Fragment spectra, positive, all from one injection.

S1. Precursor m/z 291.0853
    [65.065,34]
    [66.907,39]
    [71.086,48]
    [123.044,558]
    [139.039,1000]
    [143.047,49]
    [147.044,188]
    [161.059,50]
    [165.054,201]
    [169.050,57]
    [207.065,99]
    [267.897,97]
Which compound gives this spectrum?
Neutral formula C15H14O6 ([M+H]+); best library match epicatechin, SMILES Oc1cc(O)c2c(c1)OC(c1ccc(O)c(O)c1)C(O)C2. The isomer 3`,4,4`,5,7-Pentahydroxyflavan (Oc1cc(O)c2c(c1)OC(c1ccc(O)c(O)c1)CC2O) fits about as well. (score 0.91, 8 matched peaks). tR 319 s.
Assigned peaks: 207.065 C11H11O4+ (loss of C4H4O2); 169.050 C8H9O4+; 165.054 C9H9O3+; 161.059 C10H9O2+; 147.044 C9H7O2+; 139.039 C7H7O3+; 123.044 C7H7O2+

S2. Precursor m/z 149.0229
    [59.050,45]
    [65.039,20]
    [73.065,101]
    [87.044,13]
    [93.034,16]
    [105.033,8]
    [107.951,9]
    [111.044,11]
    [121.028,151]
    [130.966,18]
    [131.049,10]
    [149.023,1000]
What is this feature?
The ion is C8H5O3+. Confidence 1.00. tR 320 s.
Assigned peaks: 149.023 precursor; 121.028 C7H5O2+ (loss of CO); 105.033 C7H5O+ (loss of CO2); 93.034 C6H5O+ (loss of C2O2); 65.039 C5H5+ (loss of C3O3)

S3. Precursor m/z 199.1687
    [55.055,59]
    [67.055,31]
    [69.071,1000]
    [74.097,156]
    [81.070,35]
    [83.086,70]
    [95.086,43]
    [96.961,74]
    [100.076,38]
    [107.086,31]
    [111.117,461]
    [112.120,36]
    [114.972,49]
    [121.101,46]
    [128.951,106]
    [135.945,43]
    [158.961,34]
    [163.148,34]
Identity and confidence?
C12H23O2+; most likely C12H22O2 as [M+H]+. No structure assigned. Confidence 0.90. tR 338 s.
Assigned peaks: 121.101 C9H13+ (loss of C3H10O2); 111.117 C8H15+ (loss of C4H8O2); 95.086 C7H11+; 83.086 C6H11+; 69.071 C5H9+; 55.055 C4H7+

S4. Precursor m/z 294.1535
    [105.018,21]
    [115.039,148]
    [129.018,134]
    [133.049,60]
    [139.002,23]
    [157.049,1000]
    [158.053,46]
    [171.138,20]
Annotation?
[M+NH4]+ of Triethyl citrate (C12H20O7); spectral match. CCOC(=O)CC(O)(CC(=O)OCC)C(=O)OCC. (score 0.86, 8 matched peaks). tR 406 s.
Assigned peaks: 157.049 C7H9O4+; 133.049 C5H9O4+; 129.018 C5H5O4+; 115.039 C5H7O3+; 105.018 C3H5O4+

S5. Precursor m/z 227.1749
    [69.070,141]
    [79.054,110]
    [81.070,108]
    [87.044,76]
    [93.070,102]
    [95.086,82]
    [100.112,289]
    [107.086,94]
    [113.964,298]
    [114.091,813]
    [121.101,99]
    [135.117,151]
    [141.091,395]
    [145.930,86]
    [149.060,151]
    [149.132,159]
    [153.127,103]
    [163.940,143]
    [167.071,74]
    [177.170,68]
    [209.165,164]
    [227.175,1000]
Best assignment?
The ion is C12H23N2O2+. Confidence 0.93. tR 407 s.
Assigned peaks: 227.175 precursor; 209.165 C12H21N2O+ (loss of H2O); 153.127 C10H17O+ (loss of C2H6N2O); 149.132 C11H17+ (loss of CH6N2O2); 141.091 C8H13O2+ (loss of C4H10N2); 135.117 C10H15+ (loss of C2H8N2O2); 121.101 C9H13+; 114.091 C6H12NO+; 107.086 C8H11+; 100.112 C6H14N+; 95.086 C7H11+; 93.070 C7H9+; 87.044 C4H7O2+; 81.070 C6H9+; 79.054 C6H7+; 69.070 C5H9+

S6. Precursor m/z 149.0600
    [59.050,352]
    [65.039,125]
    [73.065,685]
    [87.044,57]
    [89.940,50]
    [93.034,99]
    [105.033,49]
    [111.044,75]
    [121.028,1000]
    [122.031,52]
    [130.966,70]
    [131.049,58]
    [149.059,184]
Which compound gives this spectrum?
The ion is C9H9O2+. Confidence 0.98. tR 418 s.
Assigned peaks: 149.059 precursor; 131.049 C9H7O+ (loss of H2O); 121.028 C7H5O2+ (loss of C2H4); 111.044 C6H7O2+ (loss of C3H2); 105.033 C7H5O+ (loss of C2H4O); 93.034 C6H5O+ (loss of C3H4O); 65.039 C5H5+ (loss of C4H4O2)

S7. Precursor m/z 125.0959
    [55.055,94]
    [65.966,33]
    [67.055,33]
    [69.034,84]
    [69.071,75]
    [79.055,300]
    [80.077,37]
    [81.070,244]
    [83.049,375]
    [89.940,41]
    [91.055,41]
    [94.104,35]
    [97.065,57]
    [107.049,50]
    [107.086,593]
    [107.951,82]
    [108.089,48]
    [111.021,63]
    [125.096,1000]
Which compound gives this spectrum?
The ion is C8H13O+. Confidence 1.00. tR 438 s.
Assigned peaks: 125.096 precursor; 107.086 C8H11+ (loss of H2O); 97.065 C6H9O+ (loss of C2H4); 91.055 C7H7+ (loss of CH6O); 83.049 C5H7O+ (loss of C3H6); 81.070 C6H9+ (loss of C2H4O); 79.055 C6H7+ (loss of C2H6O); 69.071 C5H9+ (loss of C3H4O); 69.034 C4H5O+ (loss of C4H8); 55.055 C4H7+ (loss of C4H6O)

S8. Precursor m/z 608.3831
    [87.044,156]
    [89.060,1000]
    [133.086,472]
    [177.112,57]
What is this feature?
HO-PEG13-OH, OCCOCCOCCOCCOCCOCCOCCOCCOCCOCCOCCOCCOCCO; C26H54O14, [M+NH4]+. No standard was run. Class: Organooxygen compounds. Confidence 0.97. tR 439 s.
Assigned peaks: 177.112 C8H17O4+; 133.086 C6H13O3+; 89.060 C4H9O2+; 87.044 C4H7O2+
Ranked candidates for C26H54O14 [M+NH4]+: HO-PEG13-OH, OCCOCCOCCOCCOCCOCCOCCOCCOCCOCCOCCOCCOCCO 97%; something else 3%

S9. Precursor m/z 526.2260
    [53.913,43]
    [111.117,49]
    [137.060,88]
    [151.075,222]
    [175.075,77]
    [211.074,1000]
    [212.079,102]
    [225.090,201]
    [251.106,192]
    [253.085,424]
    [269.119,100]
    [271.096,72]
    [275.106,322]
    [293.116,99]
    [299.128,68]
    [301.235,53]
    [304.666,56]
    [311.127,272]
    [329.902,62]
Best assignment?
C25H36NO11+; most likely C25H32O11 as [M+NH4]+. No structure assigned. Class: Diarylheptanoids. Confidence 0.93. tR 439 s.
Assigned peaks: 299.128 C18H19O4+; 275.106 C19H15O2+; 271.096 C16H15O4+; 269.119 C20H15N+•; 253.085 C16H13O3+; 251.106 C17H15O2+; 225.090 C15H13O2+; 211.074 C14H11O2+; 175.075 C11H11O2+; 151.075 C9H11O2+; 137.060 C8H9O2+; 111.117 C8H15+

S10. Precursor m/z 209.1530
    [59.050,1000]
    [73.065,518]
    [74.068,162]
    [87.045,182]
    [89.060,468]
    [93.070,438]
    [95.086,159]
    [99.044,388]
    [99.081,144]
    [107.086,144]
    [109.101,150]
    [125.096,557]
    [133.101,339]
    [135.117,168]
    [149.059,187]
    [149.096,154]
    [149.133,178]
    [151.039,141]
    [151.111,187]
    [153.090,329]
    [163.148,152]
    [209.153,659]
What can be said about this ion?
The ion is C13H21O2+. Confidence 1.00. tR 440 s.
Assigned peaks: 209.153 precursor; 163.148 C12H19+ (loss of CH2O2); 153.090 C9H13O2+ (loss of C4H8); 151.111 C10H15O+ (loss of C3H6O); 149.133 C11H17+ (loss of C2H4O2); 149.096 C10H13O+ (loss of C3H8O); 135.117 C10H15+ (loss of C3H6O2); 133.101 C10H13+ (loss of C3H8O2); 125.096 C8H13O+ (loss of C5H8O); 109.101 C8H13+; 107.086 C8H11+; 99.081 C6H11O+; 99.044 C5H7O2+; 95.086 C7H11+; 93.070 C7H9+; 87.045 C4H7O2+; 73.065 C4H9O+; 59.050 C3H7O+

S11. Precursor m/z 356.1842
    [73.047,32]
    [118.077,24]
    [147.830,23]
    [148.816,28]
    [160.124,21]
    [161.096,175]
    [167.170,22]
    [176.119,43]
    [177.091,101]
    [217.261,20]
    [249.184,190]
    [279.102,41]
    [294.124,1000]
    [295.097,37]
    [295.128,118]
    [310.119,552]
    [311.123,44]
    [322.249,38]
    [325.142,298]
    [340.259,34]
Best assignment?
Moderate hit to Glaucine, COc1cc2c(cc1OC)-c1c(OC)c(OC)cc3c1C(C2)N(C)CC3; C21H25NO4 as [M+H]+. The formula is firmer than the structure. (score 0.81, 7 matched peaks). tR 440 s.
Assigned peaks: 325.142 C20H21O4+ (loss of CH5N); 310.119 C19H18O4+•; 294.124 C19H18O3+•; 279.102 C18H15O3+ (loss of C3H11NO)

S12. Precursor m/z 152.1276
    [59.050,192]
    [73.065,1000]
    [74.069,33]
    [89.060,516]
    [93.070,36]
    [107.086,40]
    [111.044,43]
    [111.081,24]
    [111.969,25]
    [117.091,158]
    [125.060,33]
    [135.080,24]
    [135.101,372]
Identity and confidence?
C6H18NO3+; most likely C6H14O3 as [M+NH4]+. No structure assigned. Class: Organooxygen compounds. Confidence 0.99. tR 444 s.
Assigned peaks: 135.101 C6H15O3+ (loss of NH3); 117.091 C6H13O2+ (loss of H2O + NH3); 89.060 C4H9O2+ (loss of C2H9NO); 73.065 C4H9O+ (loss of C2H9NO2); 59.050 C3H7O+ (loss of C3H11NO2)
Ranked candidates for C6H14O3 [M+NH4]+: 2-(2-Ethoxyethoxy)ethanol, CCOCCOCCO 50%; something else 50%

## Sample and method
Organisms in the study include: Bacteria, Fungi
MS platform: Q Exactive Plus
Setting: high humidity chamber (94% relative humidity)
Material: building material coupon swab
Title: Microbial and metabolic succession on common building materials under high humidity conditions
Keywords: metabolomics, built environment
MassIVE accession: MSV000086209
